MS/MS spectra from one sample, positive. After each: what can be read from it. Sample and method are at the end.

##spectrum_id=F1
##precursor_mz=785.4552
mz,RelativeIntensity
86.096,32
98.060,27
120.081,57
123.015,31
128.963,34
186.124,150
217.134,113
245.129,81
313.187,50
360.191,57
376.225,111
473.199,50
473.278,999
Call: No confident match or formula. RT 5.7 min.

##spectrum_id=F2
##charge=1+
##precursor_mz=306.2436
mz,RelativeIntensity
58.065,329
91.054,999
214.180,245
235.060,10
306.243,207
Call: Likely formula C19H32NO2 ([M]+, ion C19H32NO2+). Class: Benzene and substituted derivatives. RT 5.8 min.
Peak assignments: 306.243: C19H32NO2+ (precursor); 214.180: C12H24NO2+ (C7H8 lost); 91.054: C7H7+; 58.065: C3H8N+
Chance of each structure for C19H32NO2 [M]+: C[N+](C)(CCCCCCCCCC(=O)O)Cc1ccccc1 (in silico) 0.21; something else 0.79

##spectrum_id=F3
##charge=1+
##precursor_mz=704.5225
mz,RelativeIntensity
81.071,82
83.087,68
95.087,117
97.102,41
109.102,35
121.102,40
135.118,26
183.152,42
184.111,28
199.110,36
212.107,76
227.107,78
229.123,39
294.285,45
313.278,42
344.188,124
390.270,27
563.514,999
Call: The ion is C38H75NO8P+. Class: Glycerophospholipids. RT 5.9 min.
Peak assignments: 563.514: C33H72O4P+ (C5H3NO4 lost); 227.107: C15H15O2+; 212.107: C14H14NO+

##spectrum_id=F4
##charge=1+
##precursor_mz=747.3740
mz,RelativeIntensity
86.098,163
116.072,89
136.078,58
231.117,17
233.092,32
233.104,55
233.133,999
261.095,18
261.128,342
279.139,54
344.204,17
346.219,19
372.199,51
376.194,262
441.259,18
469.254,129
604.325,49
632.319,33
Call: Likely formula C39H50N6O9 ([M+H]+, ion C39H51N6O9+). Class: Polypeptides. RT 6.1 min.
Peak assignments: 261.128: C19H17O+; 233.133: C18H17+
Chance of each structure for C39H50N6O9 [M+H]+: CC(C)CC(NC(=O)C(Cc1ccccc1)NC(=O)C1CCC(=O)N1)C(=O)N1CCCC1C(=O)NC(Cc1ccc(O)cc1)C(=O)N1CCCC1C(=O)O (in silico) 0.18; something else 0.82

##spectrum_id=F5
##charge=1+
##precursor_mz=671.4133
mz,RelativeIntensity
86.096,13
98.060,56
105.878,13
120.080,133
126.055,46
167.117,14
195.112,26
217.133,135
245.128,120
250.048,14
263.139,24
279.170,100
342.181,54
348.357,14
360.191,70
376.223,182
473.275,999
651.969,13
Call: Likely formula C35H54N6O7 ([M+H]+, ion C35H55N6O7+). Class: Polypeptides. RT 6.1 min.
Peak assignments: 473.275: C25H37N4O5+ (C10H18N2O2 lost); 376.223: C20H30N3O4+; 360.191: C19H26N3O4+; 342.181: C19H24N3O3+; 279.170: C15H23N2O3+; 245.128: C14H17N2O2+; 217.133: C13H17N2O+; 126.055: C6H8NO2+; 120.080: C8H10N+; 98.060: C5H8NO+
Chance of each structure for C35H54N6O7 [M+H]+: CC(C)CC(NC(=O)C(Cc1ccccc1)NC(=O)C1CCCN1C(=O)C1CCCN1C(=O)C(NC(=O)C(N)C(C)C)C(C)C)C(=O)O 0.57; CCC(C)C(NC(=O)C(Cc1ccccc1)NC(=O)C1CCCN1C(=O)C1CCCN1C(=O)C(NC(=O)C(N)C(C)C)C(C)C)C(=O)O (in silico) 0.05; something else 0.38

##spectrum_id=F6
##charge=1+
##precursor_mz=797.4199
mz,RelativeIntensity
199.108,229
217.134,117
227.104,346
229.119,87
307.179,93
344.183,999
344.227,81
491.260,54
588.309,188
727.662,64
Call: Unassigned. RT 6.3 min.

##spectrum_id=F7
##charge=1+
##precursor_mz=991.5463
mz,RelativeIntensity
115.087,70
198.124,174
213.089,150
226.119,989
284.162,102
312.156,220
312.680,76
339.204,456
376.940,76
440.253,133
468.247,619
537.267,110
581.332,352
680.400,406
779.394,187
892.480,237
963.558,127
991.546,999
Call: Unknown. RT 6.5 min.

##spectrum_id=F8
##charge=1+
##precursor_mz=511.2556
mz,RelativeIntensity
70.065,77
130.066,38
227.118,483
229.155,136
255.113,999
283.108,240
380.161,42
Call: Likely formula C27H34N4O6 ([M+H]+, ion C27H35N4O6+). RT 6.5 min.
Peak assignments: 380.161: C21H22N3O4+ (C6H13NO2 lost); 283.108: C16H15N2O3+; 255.113: C15H15N2O2+; 229.155: C11H21N2O3+; 227.118: C14H15N2O+; 70.065: C4H8N+

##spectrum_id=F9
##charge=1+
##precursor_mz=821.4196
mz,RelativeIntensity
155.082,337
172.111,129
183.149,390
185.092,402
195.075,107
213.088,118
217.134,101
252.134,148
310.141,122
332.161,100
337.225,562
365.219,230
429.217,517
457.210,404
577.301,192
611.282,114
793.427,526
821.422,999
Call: Likely formula C41H56N8O10 ([M+H]+, ion C41H57N8O10+). RT 6.6 min.
Peak assignments: 821.422: C41H57N8O10+ (precursor); 793.427: C40H57N8O9+ (CO lost); 611.282: C30H39N6O8+; 429.217: C27H29N2O3+; 252.134: C12H18N3O3+; 217.134: C13H17N2O+; 213.088: C10H9N6+; 185.092: C8H13N2O3+; 183.149: C10H19N2O+; 172.111: C12H14N+; 155.082: C7H11N2O2+

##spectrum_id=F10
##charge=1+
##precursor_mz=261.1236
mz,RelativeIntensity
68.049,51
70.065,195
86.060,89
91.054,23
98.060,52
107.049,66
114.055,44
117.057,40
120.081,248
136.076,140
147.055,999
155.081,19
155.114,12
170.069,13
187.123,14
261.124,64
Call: The ion is C14H17N2O3+. RT 6.8 min.
Peak assignments: 261.124: C14H17N2O3+ (precursor); 147.055: C8H7N2O+ (C6H10O2 lost); 136.076: C8H10NO+ (C6H7NO2 lost); 120.081: C8H10N+ (C6H7NO3 lost); 114.055: C5H8NO2+ (C9H9NO lost); 107.049: C7H7O+ (C7H10N2O2 lost); 98.060: C5H8NO+ (C9H9NO2 lost); 86.060: C4H8NO+ (C10H9NO2 lost); 70.065: C4H8N+ (C10H9NO3 lost); 68.049: C4H6N+ (C10H11NO3 lost)

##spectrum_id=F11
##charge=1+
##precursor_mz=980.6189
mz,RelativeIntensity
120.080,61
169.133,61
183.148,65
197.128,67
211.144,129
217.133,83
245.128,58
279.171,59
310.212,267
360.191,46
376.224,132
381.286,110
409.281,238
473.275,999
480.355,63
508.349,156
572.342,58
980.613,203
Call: No confident match or formula. RT 6.8 min.

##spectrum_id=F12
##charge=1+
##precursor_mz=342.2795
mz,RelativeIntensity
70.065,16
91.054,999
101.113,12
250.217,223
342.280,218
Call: The ion is C23H36NO+. RT 6.8 min.
Peak assignments: 342.280: C23H36NO+ (precursor); 250.217: C16H28NO+ (C7H8 lost); 91.054: C7H7+

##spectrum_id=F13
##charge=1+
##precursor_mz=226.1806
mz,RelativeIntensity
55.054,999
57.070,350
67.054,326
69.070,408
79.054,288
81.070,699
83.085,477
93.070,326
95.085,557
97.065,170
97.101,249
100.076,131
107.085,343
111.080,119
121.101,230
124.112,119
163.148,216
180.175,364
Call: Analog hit: FA 13:1;O2 | [M+H-H2O]+ | delta -0.9840 | +HN -O. (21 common, 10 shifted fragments) That gives C13H24NO2+. Most simply O replaced by NH (such as acid to amide), position undetermined. The link is tentative. RT 6.9 min.
Peak assignments: 180.175: C12H22N+ (CH2O2 lost); 163.148: C12H19+ (CH5NO2 lost); 124.112: C8H14N+ (C5H10O2 lost); 121.101: C9H13+ (C4H11NO2 lost); 111.080: C7H11O+ (C6H13NO lost); 107.085: C8H11+ (C5H13NO2 lost); 100.076: C5H10NO+ (C8H14O lost); 97.101: C7H13+ (C6H11NO2 lost); 97.065: C6H9O+ (C7H15NO lost); 95.085: C7H11+ (C6H13NO2 lost); 93.070: C7H9+ (C6H15NO2 lost); 83.085: C6H11+ (C7H13NO2 lost); 81.070: C6H9+ (C7H15NO2 lost); 79.054: C6H7+ (C7H17NO2 lost); 69.070: C5H9+ (C8H15NO2 lost); 67.054: C5H7+ (C8H17NO2 lost); 57.070: C4H9+ (C9H15NO2 lost); 55.054: C4H7+ (C9H17NO2 lost)

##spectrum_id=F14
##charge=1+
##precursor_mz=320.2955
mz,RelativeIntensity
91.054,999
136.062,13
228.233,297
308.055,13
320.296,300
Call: The ion is C21H38NO+. Class: Benzene and substituted derivatives. RT 7.1 min.
Peak assignments: 320.296: C21H38NO+ (precursor); 228.233: C14H30NO+ (C7H8 lost); 91.054: C7H7+
Chance of each structure for C21H38NO [M]+: benzyl-(2-hydroxydodecyl)-dimethylazanium, CCCCCCCCCCC(O)C[N+](C)(C)Cc1ccccc1 0.18; benzyl-(12-hydroxydodecyl)-dimethylazanium, C[N+](C)(CCCCCCCCCCCCO)Cc1ccccc1 0.12; benzyl-(11-hydroxydodecyl)-dimethylazanium, CC(O)CCCCCCCCCC[N+](C)(C)Cc1ccccc1 0.05; something else 0.65

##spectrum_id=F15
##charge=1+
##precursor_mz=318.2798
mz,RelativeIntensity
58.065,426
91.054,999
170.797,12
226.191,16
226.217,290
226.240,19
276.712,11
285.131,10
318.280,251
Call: The ion is C21H36NO+. Class: Benzene and substituted derivatives. RT 7.2 min.
Peak assignments: 318.280: C21H36NO+ (precursor); 226.217: C14H28NO+ (C7H8 lost); 91.054: C7H7+; 58.065: C3H8N+

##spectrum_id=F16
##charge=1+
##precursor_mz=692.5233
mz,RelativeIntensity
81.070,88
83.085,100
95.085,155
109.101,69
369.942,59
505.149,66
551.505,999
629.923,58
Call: Fragments are those of a phosphatidylethanolamine. Mass fits PE 32:0, C37H74NO8P, as [M+H]+. Sum composition; the individual chains are not resolved. RT 7.2 min.
Peak assignments: 551.505: C35H67O4+ (C2H8NO4P lost); 109.101: C8H13+; 95.085: C7H11+; 83.085: C6H11+; 81.070: C6H9+

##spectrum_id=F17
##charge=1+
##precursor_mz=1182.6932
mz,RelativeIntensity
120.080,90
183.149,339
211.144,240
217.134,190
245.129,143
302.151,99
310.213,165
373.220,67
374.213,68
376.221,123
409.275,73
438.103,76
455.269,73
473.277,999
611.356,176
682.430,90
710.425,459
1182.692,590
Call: No annotation. RT 7.3 min.

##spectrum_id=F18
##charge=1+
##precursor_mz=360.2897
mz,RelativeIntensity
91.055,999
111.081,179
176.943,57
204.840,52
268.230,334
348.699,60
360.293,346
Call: The ion is C23H38NO2+. RT 7.4 min.
Peak assignments: 360.293: C23H38NO2+ (precursor); 111.081: C7H11O+; 91.055: C7H7+

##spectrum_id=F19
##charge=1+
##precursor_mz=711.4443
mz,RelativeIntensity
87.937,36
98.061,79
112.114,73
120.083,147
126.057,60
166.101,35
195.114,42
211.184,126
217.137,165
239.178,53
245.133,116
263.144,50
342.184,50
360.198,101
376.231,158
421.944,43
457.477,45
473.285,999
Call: No annotation. RT 7.6 min.

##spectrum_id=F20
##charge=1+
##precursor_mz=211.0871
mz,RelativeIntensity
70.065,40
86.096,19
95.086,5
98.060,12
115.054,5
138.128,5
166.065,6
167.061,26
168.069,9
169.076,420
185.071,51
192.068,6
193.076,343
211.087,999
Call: C13H10N2O, seen as [M+H]+. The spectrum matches 1-acetyl beta carboline, CC(=O)c1nccc2c1[nH]c1ccccc12 (MSI level 2). Regioisomers cannot be ruled out by MS2. (Alkaloids and derivatives / Harmala alkaloids). RT 7.7 min.
Peak assignments: 211.087: C13H11N2O+ (precursor); 193.076: C13H9N2+ (H2O lost); 185.071: C11H9N2O+ (C2H2 lost); 169.076: C11H9N2+ (C2H2O lost); 167.061: C11H7N2+ (C2H4O lost); 166.065: C12H8N+ (CH3NO lost)

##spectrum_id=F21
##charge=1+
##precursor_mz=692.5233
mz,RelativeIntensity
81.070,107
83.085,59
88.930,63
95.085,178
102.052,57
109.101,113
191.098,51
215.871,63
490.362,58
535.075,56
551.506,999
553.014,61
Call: [M+H]+ of PE 32:0, C37H74NO8P (rule-based lipid annotation). RT 7.8 min.
Peak assignments: 109.101: C8H13+; 95.085: C7H11+; 83.085: C6H11+; 81.070: C6H9+

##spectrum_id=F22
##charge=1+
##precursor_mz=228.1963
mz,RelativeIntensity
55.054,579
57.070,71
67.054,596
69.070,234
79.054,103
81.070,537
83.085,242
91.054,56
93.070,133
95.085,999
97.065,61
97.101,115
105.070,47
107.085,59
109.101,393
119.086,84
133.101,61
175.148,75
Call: The ion is C13H26NO2+. RT 7.8 min.
Peak assignments: 175.148: C13H19+ (2 H2O + NH3 lost); 133.101: C10H13+ (C3H13NO2 lost); 119.086: C9H11+ (C4H15NO2 lost); 109.101: C8H13+ (C5H13NO2 lost); 107.085: C8H11+ (C5H15NO2 lost); 105.070: C8H9+ (C5H17NO2 lost); 97.101: C7H13+ (C6H13NO2 lost); 97.065: C6H9O+ (C7H17NO lost); 95.085: C7H11+ (C6H15NO2 lost); 93.070: C7H9+ (C6H17NO2 lost); 91.054: C7H7+ (C6H19NO2 lost); 83.085: C6H11+ (C7H15NO2 lost); 81.070: C6H9+ (C7H17NO2 lost); 79.054: C6H7+ (C7H19NO2 lost); 69.070: C5H9+ (C8H17NO2 lost); 67.054: C5H7+ (C8H19NO2 lost); 57.070: C4H9+ (C9H17NO2 lost); 55.054: C4H7+ (C9H19NO2 lost)

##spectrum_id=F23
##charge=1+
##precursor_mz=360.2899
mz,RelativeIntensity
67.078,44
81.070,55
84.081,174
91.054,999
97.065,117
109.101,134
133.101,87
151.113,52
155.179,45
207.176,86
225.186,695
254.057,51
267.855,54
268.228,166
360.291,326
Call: The ion is C23H38NO2+. Class: Benzene and substituted derivatives. RT 7.9 min.
Peak assignments: 360.291: C23H38NO2+ (precursor); 268.228: C16H30NO2+ (C7H8 lost); 155.179: C11H23+; 133.101: C10H13+; 109.101: C8H13+; 97.065: C6H9O+; 91.054: C7H7+; 84.081: C5H10N+; 81.070: C6H9+

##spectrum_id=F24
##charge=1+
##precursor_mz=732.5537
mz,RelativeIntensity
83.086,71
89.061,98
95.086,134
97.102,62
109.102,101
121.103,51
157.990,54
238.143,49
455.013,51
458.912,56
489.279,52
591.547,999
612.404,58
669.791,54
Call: No annotation. RT 7.9 min.

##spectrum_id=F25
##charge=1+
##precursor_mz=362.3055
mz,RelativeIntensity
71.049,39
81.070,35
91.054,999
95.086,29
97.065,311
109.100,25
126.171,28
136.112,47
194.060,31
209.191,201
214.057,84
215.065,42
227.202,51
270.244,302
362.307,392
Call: The ion is C23H40NO2+. Class: Benzene and substituted derivatives. RT 8.0 min.
Peak assignments: 362.307: C23H40NO2+ (precursor); 209.191: C14H25O+ (C9H15NO lost); 136.112: C9H14N+; 97.065: C6H9O+; 91.054: C7H7+

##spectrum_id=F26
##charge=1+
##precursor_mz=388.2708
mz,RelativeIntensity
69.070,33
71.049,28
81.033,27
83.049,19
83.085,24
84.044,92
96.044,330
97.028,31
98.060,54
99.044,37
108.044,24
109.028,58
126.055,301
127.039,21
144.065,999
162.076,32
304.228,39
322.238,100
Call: The ion is C20H38NO6+. RT 8.2 min.
Peak assignments: 322.238: C19H32NO3+ (CH6O3 lost); 144.065: C6H10NO3+; 126.055: C6H8NO2+; 109.028: C6H5O2+; 98.060: C5H8NO+; 96.044: C5H6NO+; 84.044: C4H6NO+

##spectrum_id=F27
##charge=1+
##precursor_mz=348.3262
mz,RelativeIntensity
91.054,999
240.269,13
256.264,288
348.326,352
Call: Likely formula C23H42NO ([M]+, ion C23H42NO+). Class: Benzene and substituted derivatives. RT 8.2 min.
Peak assignments: 348.326: C23H42NO+ (precursor); 256.264: C16H34NO+ (C7H8 lost); 91.054: C7H7+
Chance of each structure for C23H42NO [M]+: CCCCCCCCCCCCC(O)C[N+](C)(C)Cc1ccccc1 (in silico) 0.16; something else 0.84

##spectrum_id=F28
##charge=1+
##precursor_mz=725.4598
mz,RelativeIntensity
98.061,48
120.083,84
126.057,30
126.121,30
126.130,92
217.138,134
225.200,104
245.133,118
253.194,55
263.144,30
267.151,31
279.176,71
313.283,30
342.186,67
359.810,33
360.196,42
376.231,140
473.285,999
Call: No annotation. RT 8.2 min.

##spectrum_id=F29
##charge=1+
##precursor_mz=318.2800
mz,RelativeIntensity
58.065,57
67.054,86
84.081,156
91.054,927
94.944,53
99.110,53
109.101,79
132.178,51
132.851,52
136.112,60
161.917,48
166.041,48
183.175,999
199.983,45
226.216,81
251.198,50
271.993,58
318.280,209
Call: The ion is C21H36NO+. Class: Benzene and substituted derivatives. RT 8.3 min.
Peak assignments: 318.280: C21H36NO+ (precursor); 226.216: C14H28NO+ (C7H8 lost); 183.175: C12H23O+ (C9H13N lost); 136.112: C9H14N+ (C12H22O lost); 109.101: C8H13+; 91.054: C7H7+; 84.081: C5H10N+; 67.054: C5H7+; 58.065: C3H8N+

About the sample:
Source: Escherichia coli
Acquired on: Orbitrap ID-X
Sample metadata: extract: methanol pellet extraction; medium: LB; method: Orbitrap ID-X LC-MS/MS
Study: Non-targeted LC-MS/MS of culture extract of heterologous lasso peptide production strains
